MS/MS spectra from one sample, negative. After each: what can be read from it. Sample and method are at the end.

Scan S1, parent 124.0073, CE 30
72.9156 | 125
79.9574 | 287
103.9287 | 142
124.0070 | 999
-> Ion C2H6NO3S-, likely [M-H]- of C2H7NO3S; structure open. Elutes at 3.4 min.
Structure candidates for C2H7NO3S [M-H]-, most likely first: 0.48 Taurine, NCCS(=O)(=O)O; 0.05 N-hydroxyethanesulfonimidic acid, CCS(=O)(O)=NO; 0.05 dimethylsulfamic acid, CN(C)S(=O)(=O)O; 0.03 1-aminoethanesulfonic acid, CC(N)S(=O)(=O)O; 0.39 not listed

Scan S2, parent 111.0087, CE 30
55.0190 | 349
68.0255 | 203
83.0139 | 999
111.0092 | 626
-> Ion C5H3O3-, likely [M-H]- of C5H4O3; structure open. Elutes at 3.6 min.
Fragment ions: m/z 55.0190 C3H3O- loss of C2O2; m/z 83.0139 C4H3O2- loss of CO; m/z 111.0092 C5H3O3- precursor
Structure candidates for C5H4O3 [M-H]-, most likely first: 0.13 3-hydroxy-2H-pyran-2-one, O=c1occcc1O; 0.06 2-hydroxyfuran-3-carbaldehyde, O=Cc1ccoc1O; 0.06 5-hydroxyfuran-2-carbaldehyde, O=Cc1ccc(O)o1; 0.04 3-hydroxyfuran-2-carbaldehyde, O=Cc1occc1O; 0.04 5-hydroxycyclopent-3-ene-1,2-dione, O=C1C=CC(O)C1=O (in silico); 0.67 not listed

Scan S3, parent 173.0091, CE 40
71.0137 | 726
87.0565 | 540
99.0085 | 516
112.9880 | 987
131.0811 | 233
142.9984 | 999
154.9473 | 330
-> The ion is C6H5O6-. Elutes at 3.6 min.
Fragment ions: m/z 71.0137 C3H3O2-; m/z 99.0085 C4H3O3- loss of C2H2O3; m/z 112.9880 C4HO4- loss of C2H4O2; m/z 142.9984 C5H3O5- loss of CH2O

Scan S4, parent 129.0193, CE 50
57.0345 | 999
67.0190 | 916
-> The ion is C5H5O4-. Elutes at 3.4 min.
Fragment ions: m/z 57.0345 C3H5O- loss of C2O3; m/z 67.0190 C4H3O- loss of CH2O3

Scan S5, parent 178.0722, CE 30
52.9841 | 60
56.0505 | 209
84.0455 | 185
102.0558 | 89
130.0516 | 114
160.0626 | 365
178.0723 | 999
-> The ion is C6H12NO5-. Elutes at 3.4 min.
Fragment ions: m/z 56.0505 C3H6N-; m/z 84.0455 C4H6NO- loss of C2H6O4; m/z 102.0558 C4H8NO2- loss of C2H4O3; m/z 130.0516 C5H8NO3- loss of CH4O2; m/z 160.0626 C6H10NO4- loss of H2O; m/z 178.0723 C6H12NO5- precursor
Structure candidates for C6H13NO5 [M-H]-, most likely first: 0.29 Tricine, O=C(O)CNC(CO)(CO)CO; 0.03 2-(2,3-dihydroxypropylamino)-3-hydroxypropanoic acid, O=C(O)C(CO)NCC(O)CO; 0.68 not listed

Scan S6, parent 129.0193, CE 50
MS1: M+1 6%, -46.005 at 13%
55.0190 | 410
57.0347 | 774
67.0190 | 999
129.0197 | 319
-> The ion is C5H5O4-. Elutes at 3.6 min.
Fragment ions: m/z 55.0190 C3H3O- loss of C2H2O3; m/z 57.0347 C3H5O- loss of C2O3; m/z 67.0190 C4H3O- loss of CH2O3; m/z 129.0197 C5H5O4- precursor

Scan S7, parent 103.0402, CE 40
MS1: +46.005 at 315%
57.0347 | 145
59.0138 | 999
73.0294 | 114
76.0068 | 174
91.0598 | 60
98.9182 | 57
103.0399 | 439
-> The ion is C4H7O3-. Elutes at 3.5 min.
Fragment ions: m/z 57.0347 C3H5O- loss of CH2O2; m/z 59.0138 C2H3O2- loss of C2H4O; m/z 73.0294 C3H5O2- loss of CH2O; m/z 103.0399 C4H7O3- precursor

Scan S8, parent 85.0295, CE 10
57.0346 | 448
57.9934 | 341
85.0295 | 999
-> Ion C4H5O2-, likely [M-H]- of C4H6O2; structure open. Elutes at 3.6 min.
Fragment ions: m/z 57.0346 C3H5O- loss of CO; m/z 85.0295 C4H5O2- precursor
Structure candidates for C4H6O2 [M-H]-, most likely first: 0.19 Methacrylic acid, C=C(C)C(=O)O; 0.15 Crotonic acid, CC=CC(=O)O; 0.10 Cyclopropane carboxylic acid, O=C(O)C1CC1; 0.03 CC(=O)C(C)=O; 0.53 not listed

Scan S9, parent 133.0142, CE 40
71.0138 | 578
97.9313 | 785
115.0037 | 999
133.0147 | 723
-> The ion is C4H5O5-. Elutes at 3.5 min.
Fragment ions: m/z 71.0138 C3H3O2- loss of CH2O3; m/z 115.0037 C4H3O4- loss of H2O; m/z 133.0147 C4H5O5- precursor

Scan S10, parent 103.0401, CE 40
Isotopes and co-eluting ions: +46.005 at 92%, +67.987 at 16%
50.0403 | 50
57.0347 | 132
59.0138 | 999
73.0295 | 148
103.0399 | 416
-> The ion is C4H7O3-. Elutes at 3.6 min.
Fragment ions: m/z 57.0347 C3H5O- loss of CH2O2; m/z 59.0138 C2H3O2- loss of C2H4O; m/z 73.0295 C3H5O2- loss of CH2O; m/z 103.0399 C4H7O3- precursor

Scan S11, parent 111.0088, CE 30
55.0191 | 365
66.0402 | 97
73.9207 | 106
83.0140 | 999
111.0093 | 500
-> Ion C5H3O3-, likely [M-H]- of C5H4O3; structure open. Elutes at 3.3 min.
Fragment ions: m/z 55.0191 C3H3O- loss of C2O2; m/z 83.0140 C4H3O2- loss of CO; m/z 111.0093 C5H3O3- precursor
Structure candidates for C5H4O3 [M-H]-, most likely first: 0.18 3-hydroxy-2H-pyran-2-one, O=c1occcc1O; 0.06 3-Hydroxy-4H-pyran-4-one, O=c1ccocc1O; 0.76 not listed

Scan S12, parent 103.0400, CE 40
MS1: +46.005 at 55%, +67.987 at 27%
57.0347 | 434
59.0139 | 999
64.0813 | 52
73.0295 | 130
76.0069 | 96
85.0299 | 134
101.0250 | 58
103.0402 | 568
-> The ion is C4H7O3-. Elutes at 3.4 min.
Fragment ions: m/z 57.0347 C3H5O- loss of CH2O2; m/z 59.0139 C2H3O2- loss of C2H4O; m/z 73.0295 C3H5O2- loss of CH2O; m/z 85.0299 C4H5O2- loss of H2O; m/z 103.0402 C4H7O3- precursor

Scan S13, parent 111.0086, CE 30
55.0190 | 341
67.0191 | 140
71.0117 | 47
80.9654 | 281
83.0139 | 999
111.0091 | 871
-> Ion C5H3O3-, likely [M-H]- of C5H4O3; structure open. Elutes at 3.4 min.
Fragment ions: m/z 55.0190 C3H3O- loss of C2O2; m/z 67.0191 C4H3O- loss of CO2; m/z 83.0139 C4H3O2- loss of CO; m/z 111.0091 C5H3O3- precursor
Structure candidates for C5H4O3 [M-H]-, most likely first: 0.30 3-hydroxy-2H-pyran-2-one, O=c1occcc1O; 0.14 5-hydroxyfuran-2-carbaldehyde, O=Cc1ccc(O)o1; 0.11 2-hydroxyfuran-3-carbaldehyde, O=Cc1ccoc1O; 0.11 5-hydroxypyran-2-one, O=c1ccc(O)co1; 0.34 not listed

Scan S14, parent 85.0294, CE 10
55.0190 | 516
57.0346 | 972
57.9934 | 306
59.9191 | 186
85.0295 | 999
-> Ion C4H5O2-, likely [M-H]- of C4H6O2; structure open. Elutes at 3.5 min.
Fragment ions: m/z 55.0190 C3H3O- loss of CH2O; m/z 57.0346 C3H5O- loss of CO; m/z 85.0295 C4H5O2- precursor
Structure candidates for C4H6O2 [M-H]-, most likely first: 0.32 Methacrylic acid, C=C(C)C(=O)O; 0.14 Crotonic acid, CC=CC(=O)O; 0.54 not listed

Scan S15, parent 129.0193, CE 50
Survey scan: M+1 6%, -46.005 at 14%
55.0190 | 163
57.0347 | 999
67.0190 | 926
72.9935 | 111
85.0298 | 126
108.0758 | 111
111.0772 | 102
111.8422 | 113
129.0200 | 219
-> The ion is C5H5O4-. Elutes at 3.3 min.
Fragment ions: m/z 55.0190 C3H3O- loss of C2H2O3; m/z 57.0347 C3H5O- loss of C2O3; m/z 67.0190 C4H3O- loss of CH2O3; m/z 72.9935 C2HO3- loss of C3H4O; m/z 85.0298 C4H5O2- loss of CO2; m/z 129.0200 C5H5O4- precursor

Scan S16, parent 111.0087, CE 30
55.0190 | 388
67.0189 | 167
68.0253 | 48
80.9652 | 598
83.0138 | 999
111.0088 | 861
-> Ion C5H3O3-, likely [M-H]- of C5H4O3; structure open. Elutes at 3.5 min.
Fragment ions: m/z 55.0190 C3H3O- loss of C2O2; m/z 67.0189 C4H3O- loss of CO2; m/z 83.0138 C4H3O2- loss of CO; m/z 111.0088 C5H3O3- precursor
Structure candidates for C5H4O3 [M-H]-, most likely first: 0.30 3-hydroxy-2H-pyran-2-one, O=c1occcc1O; 0.14 5-hydroxyfuran-2-carbaldehyde, O=Cc1ccc(O)o1; 0.11 2-hydroxyfuran-3-carbaldehyde, O=Cc1ccoc1O; 0.11 5-hydroxypyran-2-one, O=c1ccc(O)co1; 0.34 not listed

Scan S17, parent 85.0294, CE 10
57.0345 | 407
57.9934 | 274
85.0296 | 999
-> Ion C4H5O2-, likely [M-H]- of C4H6O2; structure open. Elutes at 3.3 min.
Fragment ions: m/z 57.0345 C3H5O- loss of CO; m/z 85.0296 C4H5O2- precursor
Structure candidates for C4H6O2 [M-H]-, most likely first: 0.19 Methacrylic acid, C=C(C)C(=O)O; 0.15 Crotonic acid, CC=CC(=O)O; 0.10 Cyclopropane carboxylic acid, O=C(O)C1CC1; 0.03 CC(=O)C(C)=O; 0.53 not listed

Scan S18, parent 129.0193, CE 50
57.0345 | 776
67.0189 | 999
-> The ion is C5H5O4-. Elutes at 3.5 min.
Fragment ions: m/z 57.0345 C3H5O- loss of C2O3; m/z 67.0189 C4H3O- loss of CH2O3

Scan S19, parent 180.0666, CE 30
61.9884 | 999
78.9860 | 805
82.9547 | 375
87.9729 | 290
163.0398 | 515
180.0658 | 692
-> The ion is C9H10NO3-. Elutes at 3.5 min.
Fragment ions: m/z 163.0398 C9H7O3- loss of NH3; m/z 180.0658 C9H10NO3- precursor

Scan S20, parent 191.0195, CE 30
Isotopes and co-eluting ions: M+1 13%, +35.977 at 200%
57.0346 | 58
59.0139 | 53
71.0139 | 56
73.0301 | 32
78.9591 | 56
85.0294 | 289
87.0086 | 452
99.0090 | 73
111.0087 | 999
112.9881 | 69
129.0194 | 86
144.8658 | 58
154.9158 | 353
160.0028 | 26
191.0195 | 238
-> Citric acid, O=C(O)CC(O)(CC(=O)O)C(=O)O; C6H8O7, [M-H]-. No standard was run. Likely class: Carboxylic acids and derivatives. Elutes at 3.4 min.
Fragment ions: m/z 57.0346 C3H5O-; m/z 59.0139 C2H3O2- acetate or sugar cross-ring ion; m/z 71.0139 C3H3O2-; m/z 85.0294 C4H5O2-; m/z 87.0086 C3H3O3-; m/z 99.0090 C4H3O3- loss of C2H4O4; m/z 111.0087 C5H3O3- loss of CH4O4; m/z 112.9881 C4HO4- loss of C2H6O3; m/z 129.0194 C5H5O4- loss of CH2O3; m/z 191.0195 C6H7O7- precursor
Structure candidates for C6H8O7 [M-H]-, most likely first: 0.91 Citric acid, O=C(O)CC(O)(CC(=O)O)C(=O)O; 0.09 not listed

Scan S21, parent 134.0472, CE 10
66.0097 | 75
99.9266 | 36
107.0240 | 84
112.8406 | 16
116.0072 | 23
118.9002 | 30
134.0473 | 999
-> The ion is C5H4N5-. Elutes at 3.4 min.

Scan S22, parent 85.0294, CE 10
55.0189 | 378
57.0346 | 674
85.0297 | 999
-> Ion C4H5O2-, likely [M-H]- of C4H6O2; structure open. Elutes at 3.4 min.
Fragment ions: m/z 55.0189 C3H3O- loss of CH2O; m/z 57.0346 C3H5O- loss of CO; m/z 85.0297 C4H5O2- precursor
Structure candidates for C4H6O2 [M-H]-, most likely first: 0.33 Methacrylic acid, C=C(C)C(=O)O; 0.14 Crotonic acid, CC=CC(=O)O; 0.53 not listed

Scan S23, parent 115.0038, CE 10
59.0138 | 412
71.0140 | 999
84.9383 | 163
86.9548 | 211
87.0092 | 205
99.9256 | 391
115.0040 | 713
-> Ion C4H3O4-, likely [M-H]- of C4H4O4; structure open. Elutes at 3.4 min.
Fragment ions: m/z 59.0138 C2H3O2- loss of C2O2; m/z 71.0140 C3H3O2- loss of CO2; m/z 87.0092 C3H3O3- loss of CO; m/z 115.0040 C4H3O4- precursor
Structure candidates for C4H4O4 [M-H]-, most likely first: 0.15 Fumaric acid, O=C(O)C=CC(=O)O; 0.11 3-hydroxy-4-oxobut-2-enoic acid, O=CC(O)=CC(=O)O; 0.74 not listed

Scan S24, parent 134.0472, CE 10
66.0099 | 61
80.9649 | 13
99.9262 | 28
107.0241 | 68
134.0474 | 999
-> The ion is C5H4N5-. Elutes at 3.5 min.

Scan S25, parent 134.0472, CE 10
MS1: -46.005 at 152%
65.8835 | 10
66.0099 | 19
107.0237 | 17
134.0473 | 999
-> The ion is C5H4N5-. Elutes at 3.6 min.

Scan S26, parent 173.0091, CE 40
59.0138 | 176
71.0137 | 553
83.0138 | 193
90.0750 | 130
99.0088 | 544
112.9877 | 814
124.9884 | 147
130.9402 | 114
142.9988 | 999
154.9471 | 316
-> [M-H]- of C6H6O6. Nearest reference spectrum Dehydroascorbic acid, O1C(=O)C(=O)C(=O)C1C(O)CO; the fit is partial, so an isomer is as likely. Compound class: Lactones. Elutes at 3.4 min.
Fragment ions: m/z 59.0138 C2H3O2-; m/z 71.0137 C3H3O2-; m/z 83.0138 C4H3O2- loss of C2H2O4; m/z 99.0088 C4H3O3- loss of C2H2O3; m/z 112.9877 C4HO4- loss of C2H4O2; m/z 142.9988 C5H3O5- loss of CH2O

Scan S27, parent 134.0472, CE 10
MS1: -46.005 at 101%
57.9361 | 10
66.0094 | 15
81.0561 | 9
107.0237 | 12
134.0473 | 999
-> The ion is C5H4N5-. Elutes at 3.3 min.

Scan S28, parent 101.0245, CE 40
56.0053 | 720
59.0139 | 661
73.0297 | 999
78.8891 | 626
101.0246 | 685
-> The ion is C4H5O3-. Elutes at 3.6 min.
Fragment ions: m/z 59.0139 C2H3O2- loss of C2H2O; m/z 73.0297 C3H5O2- loss of CO; m/z 101.0246 C4H5O3- precursor

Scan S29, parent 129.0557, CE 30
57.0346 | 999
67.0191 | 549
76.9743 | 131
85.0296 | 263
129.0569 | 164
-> The ion is C6H9O3-. Elutes at 3.4 min.
Fragment ions: m/z 57.0346 C3H5O- loss of C3H4O2; m/z 67.0191 C4H3O- loss of C2H6O2; m/z 85.0296 C4H5O2- loss of C2H4O; m/z 129.0569 C6H9O3- precursor

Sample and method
Instrument: Thermo Orbitrap Exploris 120
Preparation in this study: Colon (25 mg) homogenised in cold 80% methanol, dried, reconstituted; HILIC ( Premier ZHILIC) on Orbitrap Exploris 120, negative ESI, m/z 70-1050, pooled QC runs.
Run type: pooled QC
This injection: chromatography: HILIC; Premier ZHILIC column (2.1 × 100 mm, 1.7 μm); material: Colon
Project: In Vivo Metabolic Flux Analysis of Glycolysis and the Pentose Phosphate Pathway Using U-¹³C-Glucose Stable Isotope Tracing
